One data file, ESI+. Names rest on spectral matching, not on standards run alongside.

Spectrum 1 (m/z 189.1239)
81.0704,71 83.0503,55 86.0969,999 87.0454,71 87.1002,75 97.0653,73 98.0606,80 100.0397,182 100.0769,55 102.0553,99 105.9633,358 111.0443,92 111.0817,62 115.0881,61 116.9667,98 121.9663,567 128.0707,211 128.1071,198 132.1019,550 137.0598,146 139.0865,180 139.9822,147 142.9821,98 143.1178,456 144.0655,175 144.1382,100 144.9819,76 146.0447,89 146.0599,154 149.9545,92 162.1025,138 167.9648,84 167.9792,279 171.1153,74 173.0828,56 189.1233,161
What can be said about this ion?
Ion C8H17N2O3+, likely [M+H]+ of C8H16N2O3; structure open. Retention time: 50 s.
Peak assignments: 189.1233 C8H17N2O3+ precursor | 144.0655 C6H10NO3+ | 143.1178 C7H15N2O+ | 139.0865 C7H11N2O+ | 132.1019 C6H14NO2+ | 128.1071 C7H14NO+ | 128.0707 C6H10NO2+ | 111.0443 C6H7O2+ | 102.0553 C4H8NO2+ | 100.0397 C4H6NO2+ | 98.0606 C5H8NO+ | 97.0653 C6H9O+ | 86.0969 C5H12N+ | 81.0704 C6H9+
Structure candidates for C8H16N2O3 [M+H]+, most likely first: Gly-Leu, CC(C)CC(NC(=O)CN)C(=O)O (26%) | Gly-Ile, CCC(C)C(NC(=O)CN)C(=O)O (4%) | other (70%)

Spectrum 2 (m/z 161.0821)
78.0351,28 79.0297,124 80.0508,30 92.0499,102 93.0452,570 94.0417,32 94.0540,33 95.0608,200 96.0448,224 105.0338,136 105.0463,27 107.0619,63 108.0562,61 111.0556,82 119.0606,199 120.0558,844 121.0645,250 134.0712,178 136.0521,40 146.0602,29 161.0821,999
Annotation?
Composition C8H9N4+; not identified further. Retention time: 29 s.
Peak assignments: 161.0821 C8H9N4+ precursor | 134.0712 C7H8N3+ | 121.0645 C6H7N3+• | 120.0558 C6H6N3+ | 119.0606 C7H7N2+ | 108.0562 C5H6N3+ | 95.0608 C5H7N2+ | 93.0452 C5H5N2+ | 92.0499 C6H6N+ | 79.0297 C4H3N2+

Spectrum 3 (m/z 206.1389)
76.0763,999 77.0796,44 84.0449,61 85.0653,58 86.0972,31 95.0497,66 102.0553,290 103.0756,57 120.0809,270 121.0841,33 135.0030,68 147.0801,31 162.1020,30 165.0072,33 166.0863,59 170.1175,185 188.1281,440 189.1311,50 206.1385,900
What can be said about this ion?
Level 3: C9H19NO4 | [M+H]+ | Dexpanthenol or isomer | CC(C)(CO)C(O)C(=O)NCCCO. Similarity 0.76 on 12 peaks. Retention time: 43 s.
Peak assignments: 206.1385 C9H20NO4+ precursor | 188.1281 C9H18NO3+ | 170.1175 C9H16NO2+ | 103.0756 C5H11O2+ | 102.0553 C4H8NO2+ | 95.0497 C6H7O+ | 85.0653 C5H9O+ | 84.0449 C4H6NO+ | 76.0763 C3H10NO+

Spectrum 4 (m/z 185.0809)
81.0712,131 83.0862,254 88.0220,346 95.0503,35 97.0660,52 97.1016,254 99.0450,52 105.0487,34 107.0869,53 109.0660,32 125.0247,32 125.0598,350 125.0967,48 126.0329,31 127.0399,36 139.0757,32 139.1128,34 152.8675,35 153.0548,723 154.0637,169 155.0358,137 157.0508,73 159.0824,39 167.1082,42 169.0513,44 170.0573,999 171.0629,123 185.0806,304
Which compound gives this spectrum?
Ion C9H13O4+, likely [M+H]+ of C9H12O4; structure open. Retention time: 14 s.
Peak assignments: 185.0806 C9H13O4+ precursor | 170.0573 C8H10O4+• | 153.0548 C8H9O3+ | 125.0598 C7H9O2+ | 99.0450 C5H7O2+ | 97.1016 C7H13+ | 83.0862 C6H11+

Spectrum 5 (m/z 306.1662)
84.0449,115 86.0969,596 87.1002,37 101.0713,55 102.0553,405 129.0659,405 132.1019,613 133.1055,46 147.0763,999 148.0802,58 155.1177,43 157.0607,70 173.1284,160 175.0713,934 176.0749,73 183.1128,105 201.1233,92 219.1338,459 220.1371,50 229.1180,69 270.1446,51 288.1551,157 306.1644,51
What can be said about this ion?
Ion C12H24N3O6+, likely [M+H]+ of C12H23N3O6; structure open. Retention time: 44 s.
Peak assignments: 306.1644 C12H24N3O6+ precursor | 288.1551 C12H22N3O5+ | 270.1446 C12H20N3O4+ | 229.1180 C10H17N2O4+ | 219.1338 C9H19N2O4+ | 201.1233 C9H17N2O3+ | 183.1128 C9H15N2O2+ | 175.0713 C6H11N2O4+ | 173.1284 C8H17N2O2+ | 157.0607 C6H9N2O3+ | 155.1177 C8H15N2O+ | 147.0763 C5H11N2O3+ | 132.1019 C6H14NO2+ | 129.0659 C5H9N2O2+ | 102.0553 C4H8NO2+ | 101.0713 C4H9N2O+ | 86.0969 C5H12N+ | 84.0449 C4H6NO+
Structure candidates for C12H23N3O6 [M+H]+, most likely first: Ser-Ser-Leu, CC(C)CC(NC(=O)C(CO)NC(=O)C(N)CO)C(=O)O (49%) | Ser-Ser-Ile, CCC(C)C(NC(=O)C(CO)NC(=O)C(N)CO)C(=O)O (10%) | other (41%)

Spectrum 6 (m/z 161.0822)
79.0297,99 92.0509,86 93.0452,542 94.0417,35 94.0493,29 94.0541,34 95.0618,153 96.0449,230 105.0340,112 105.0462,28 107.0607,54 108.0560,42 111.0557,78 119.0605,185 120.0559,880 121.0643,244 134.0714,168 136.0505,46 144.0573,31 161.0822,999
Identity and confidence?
Composition C8H9N4+; not identified further. Retention time: 18 s.
Peak assignments: 161.0822 C8H9N4+ precursor | 134.0714 C7H8N3+ | 121.0643 C6H7N3+• | 120.0559 C6H6N3+ | 119.0605 C7H7N2+ | 108.0560 C5H6N3+ | 107.0607 C6H7N2+ | 93.0452 C5H5N2+ | 79.0297 C4H3N2+

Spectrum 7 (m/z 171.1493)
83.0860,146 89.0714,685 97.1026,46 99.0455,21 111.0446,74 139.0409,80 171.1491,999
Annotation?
Ion C9H19N2O+, likely [M+H]+ of C9H18N2O; structure open. Retention time: 24 s.
Peak assignments: 171.1491 C9H19N2O+ precursor | 89.0714 C3H9N2O+ | 83.0860 C6H11+
Structure candidates for C9H18N2O [M+H]+, most likely first: 3-Cyclohexyl-1,1-dimethylurea, CN(C)C(=O)NC1CCCCC1 (25%) | 1-Cyclohexyl-3-ethylurea, CCNC(=O)NC1CCCCC1 (5%) | other (70%)

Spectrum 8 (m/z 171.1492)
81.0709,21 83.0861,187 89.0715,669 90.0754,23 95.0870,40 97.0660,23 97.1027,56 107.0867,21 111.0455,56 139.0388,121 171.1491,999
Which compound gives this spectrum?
Ion C9H19N2O+, likely [M+H]+ of C9H18N2O; structure open. Retention time: 13 s.
Peak assignments: 171.1491 C9H19N2O+ precursor | 89.0715 C3H9N2O+ | 83.0861 C6H11+
Structure candidates for C9H18N2O [M+H]+, most likely first: 3-Cyclohexyl-1,1-dimethylurea, CN(C)C(=O)NC1CCCCC1 (25%) | 1-Cyclohexyl-3-ethylurea, CCNC(=O)NC1CCCCC1 (5%) | other (70%)

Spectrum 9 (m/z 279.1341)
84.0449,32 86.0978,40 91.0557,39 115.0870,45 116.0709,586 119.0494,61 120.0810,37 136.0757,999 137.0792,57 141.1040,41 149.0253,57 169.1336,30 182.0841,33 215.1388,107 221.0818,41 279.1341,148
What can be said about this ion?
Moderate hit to tyrosyl-proline, NC(Cc1ccc(O)cc1)C(=O)N1CCCC1C(=O)O; C14H18N2O4 as [M+H]+. The formula is firmer than the structure. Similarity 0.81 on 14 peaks. Retention time: 45 s.
Peak assignments: 279.1341 C14H19N2O4+ precursor | 136.0757 C8H10NO+ | 120.0810 C8H10N+ | 119.0494 C8H7O+ | 116.0709 C5H10NO2+ | 84.0449 C4H6NO+

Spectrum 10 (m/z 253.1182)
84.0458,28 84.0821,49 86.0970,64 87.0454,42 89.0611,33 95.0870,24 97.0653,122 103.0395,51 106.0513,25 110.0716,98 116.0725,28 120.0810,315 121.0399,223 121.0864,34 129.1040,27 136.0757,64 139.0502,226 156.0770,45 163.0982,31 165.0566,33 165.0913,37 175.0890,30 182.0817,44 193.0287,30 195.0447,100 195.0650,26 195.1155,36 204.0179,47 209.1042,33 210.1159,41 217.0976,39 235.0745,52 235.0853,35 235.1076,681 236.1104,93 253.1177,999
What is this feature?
Best ion formula, uncertain: C12H17N2O4+. Retention time: 40 s.
Peak assignments: 253.1177 C12H17N2O4+ precursor | 235.1076 C12H15N2O3+ | 217.0976 C12H13N2O2+ | 182.0817 C9H12NO3+ | 165.0913 C10H13O2+ | 139.0502 C6H7N2O2+ | 136.0757 C8H10NO+ | 121.0399 C6H5N2O+ | 120.0810 C8H10N+ | 103.0395 C4H7O3+ | 97.0653 C6H9O+ | 86.0970 C5H12N+

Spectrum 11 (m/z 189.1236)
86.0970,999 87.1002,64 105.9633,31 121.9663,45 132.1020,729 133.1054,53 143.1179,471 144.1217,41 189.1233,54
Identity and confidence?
Composition C8H17N2O3+; not identified further. Retention time: 43 s.
Peak assignments: 189.1233 C8H17N2O3+ precursor | 143.1179 C7H15N2O+ | 132.1020 C6H14NO2+ | 86.0970 C5H12N+

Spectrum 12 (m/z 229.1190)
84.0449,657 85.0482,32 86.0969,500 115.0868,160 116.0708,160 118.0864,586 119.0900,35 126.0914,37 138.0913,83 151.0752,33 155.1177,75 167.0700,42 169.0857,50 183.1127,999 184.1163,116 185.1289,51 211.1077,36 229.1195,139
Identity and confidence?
Level 3: C10H16N2O4 | [M+H]+ | Pyroglutamylvaline or isomer | CC(C)C(NC(=O)C1CCC(=O)N1)C(=O)O. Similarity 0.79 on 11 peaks. Retention time: 44 s.
Peak assignments: 229.1195 C10H17N2O4+ precursor | 211.1077 C10H15N2O3+ | 183.1127 C9H15N2O2+ | 155.1177 C8H15N2O+ | 138.0913 C8H12NO+ | 118.0864 C5H12NO2+ | 116.0708 C5H10NO2+ | 86.0969 C5H12N+ | 84.0449 C4H6NO+

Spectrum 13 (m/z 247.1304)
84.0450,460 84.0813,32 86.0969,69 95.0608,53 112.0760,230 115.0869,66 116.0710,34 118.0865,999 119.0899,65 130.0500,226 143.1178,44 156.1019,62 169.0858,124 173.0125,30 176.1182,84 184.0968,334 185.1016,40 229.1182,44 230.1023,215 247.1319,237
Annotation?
Best formula C10H18N2O5 as [M+H]+; not identified further. Retention time: 31 s.
Peak assignments: 230.1023 C10H16NO5+ | 229.1182 C10H17N2O4+ | 184.0968 C9H14NO3+ | 169.0858 C9H13O3+ | 156.1019 C8H14NO2+ | 143.1178 C7H15N2O+ | 130.0500 C5H8NO3+ | 118.0865 C5H12NO2+ | 115.0869 C5H11N2O+ | 112.0760 C6H10NO+ | 95.0608 C5H7N2+ | 86.0969 C5H12N+ | 84.0450 C4H6NO+

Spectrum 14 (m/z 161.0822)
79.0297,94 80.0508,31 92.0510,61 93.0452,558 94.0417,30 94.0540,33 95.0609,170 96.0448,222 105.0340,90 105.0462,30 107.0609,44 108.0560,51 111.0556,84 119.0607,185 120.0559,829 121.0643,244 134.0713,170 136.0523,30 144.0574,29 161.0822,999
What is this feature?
Composition C8H9N4+; not identified further. Retention time: 24 s.
Peak assignments: 161.0822 C8H9N4+ precursor | 134.0713 C7H8N3+ | 121.0643 C6H7N3+• | 120.0559 C6H6N3+ | 119.0607 C7H7N2+ | 108.0560 C5H6N3+ | 107.0609 C6H7N2+ | 95.0609 C5H7N2+ | 93.0452 C5H5N2+ | 79.0297 C4H3N2+

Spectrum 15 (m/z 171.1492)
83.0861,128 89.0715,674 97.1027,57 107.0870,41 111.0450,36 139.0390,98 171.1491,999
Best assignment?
Ion C9H19N2O+, likely [M+H]+ of C9H18N2O; structure open. Retention time: 18 s.
Peak assignments: 171.1491 C9H19N2O+ precursor | 89.0715 C3H9N2O+ | 83.0861 C6H11+
Structure candidates for C9H18N2O [M+H]+, most likely first: 3-Cyclohexyl-1,1-dimethylurea, CN(C)C(=O)NC1CCCCC1 (25%) | 1-Cyclohexyl-3-ethylurea, CCNC(=O)NC1CCCCC1 (5%) | other (70%)

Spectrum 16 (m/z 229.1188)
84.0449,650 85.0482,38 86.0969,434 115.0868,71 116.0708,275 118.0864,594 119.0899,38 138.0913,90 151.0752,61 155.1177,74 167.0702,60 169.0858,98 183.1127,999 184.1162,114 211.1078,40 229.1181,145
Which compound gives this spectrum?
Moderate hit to Pyroglutamylvaline, CC(C)C(NC(=O)C1CCC(=O)N1)C(=O)O; C10H16N2O4 as [M+H]+. The formula is firmer than the structure. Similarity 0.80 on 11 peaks. Retention time: 50 s.
Peak assignments: 229.1181 C10H17N2O4+ precursor | 211.1078 C10H15N2O3+ | 183.1127 C9H15N2O2+ | 155.1177 C8H15N2O+ | 138.0913 C8H12NO+ | 118.0864 C5H12NO2+ | 116.0708 C5H10NO2+ | 86.0969 C5H12N+ | 84.0449 C4H6NO+

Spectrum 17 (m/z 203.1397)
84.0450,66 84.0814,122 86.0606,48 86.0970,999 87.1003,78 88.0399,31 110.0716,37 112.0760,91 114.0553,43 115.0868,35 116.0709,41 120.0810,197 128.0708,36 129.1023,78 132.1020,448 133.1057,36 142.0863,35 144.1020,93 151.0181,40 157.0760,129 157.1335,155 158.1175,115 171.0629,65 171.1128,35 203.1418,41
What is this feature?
Ion C9H19N2O3+, likely [M+H]+ of C9H18N2O3; structure open. Likely class: Carboxylic acids and derivatives. Retention time: 32 s.
Peak assignments: 158.1175 C8H16NO2+ | 157.1335 C8H17N2O+ | 144.1020 C7H14NO2+ | 132.1020 C6H14NO2+ | 129.1023 C6H13N2O+ | 120.0810 C8H10N+ | 116.0709 C5H10NO2+ | 114.0553 C5H8NO2+ | 112.0760 C6H10NO+ | 86.0970 C5H12N+ | 86.0606 C4H8NO+ | 84.0814 C5H10N+ | 84.0450 C4H6NO+
Structure candidates for C9H18N2O3 [M+H]+, most likely first: Ala-Ile, CCC(C)C(NC(=O)C(C)N)C(=O)O (7%) | Ala-Leu, CC(C)CC(NC(=O)C(C)N)C(=O)O (4%) | other (89%)

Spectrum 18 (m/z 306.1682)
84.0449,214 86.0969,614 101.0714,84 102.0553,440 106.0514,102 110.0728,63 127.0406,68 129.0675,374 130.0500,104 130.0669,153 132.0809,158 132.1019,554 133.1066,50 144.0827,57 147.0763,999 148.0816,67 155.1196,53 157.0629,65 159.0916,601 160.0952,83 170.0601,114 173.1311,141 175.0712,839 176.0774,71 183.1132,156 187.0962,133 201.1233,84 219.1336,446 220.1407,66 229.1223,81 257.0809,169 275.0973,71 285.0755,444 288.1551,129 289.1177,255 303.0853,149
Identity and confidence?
Ion C12H24N3O6+, likely [M+H]+ of C12H23N3O6; structure open. Likely class: Polypeptides. Retention time: 49 s.
Peak assignments: 288.1551 C12H22N3O5+ | 219.1336 C9H19N2O4+ | 201.1233 C9H17N2O3+ | 187.0962 C9H15O4+ | 183.1132 C9H15N2O2+ | 175.0712 C6H11N2O4+ | 159.0916 C10H11N2+ | 147.0763 C5H11N2O3+ | 132.1019 C6H14NO2+ | 132.0809 C9H10N+ | 130.0500 C5H8NO3+ | 102.0553 C4H8NO2+ | 101.0714 C4H9N2O+ | 86.0969 C5H12N+ | 84.0449 C4H6NO+
Structure candidates for C12H23N3O6 [M+H]+, most likely first: Ser-Ser-Leu, CC(C)CC(NC(=O)C(CO)NC(=O)C(N)CO)C(=O)O (14%) | Ser-Ser-Ile, CCC(C)C(NC(=O)C(CO)NC(=O)C(N)CO)C(=O)O (7%) | other (79%)

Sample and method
Source: Homo sapiens
MS platform: Q Exactive
Preparation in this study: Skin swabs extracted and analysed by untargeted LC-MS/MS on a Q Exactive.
Material: skin swab
Study: MS Person Group 2
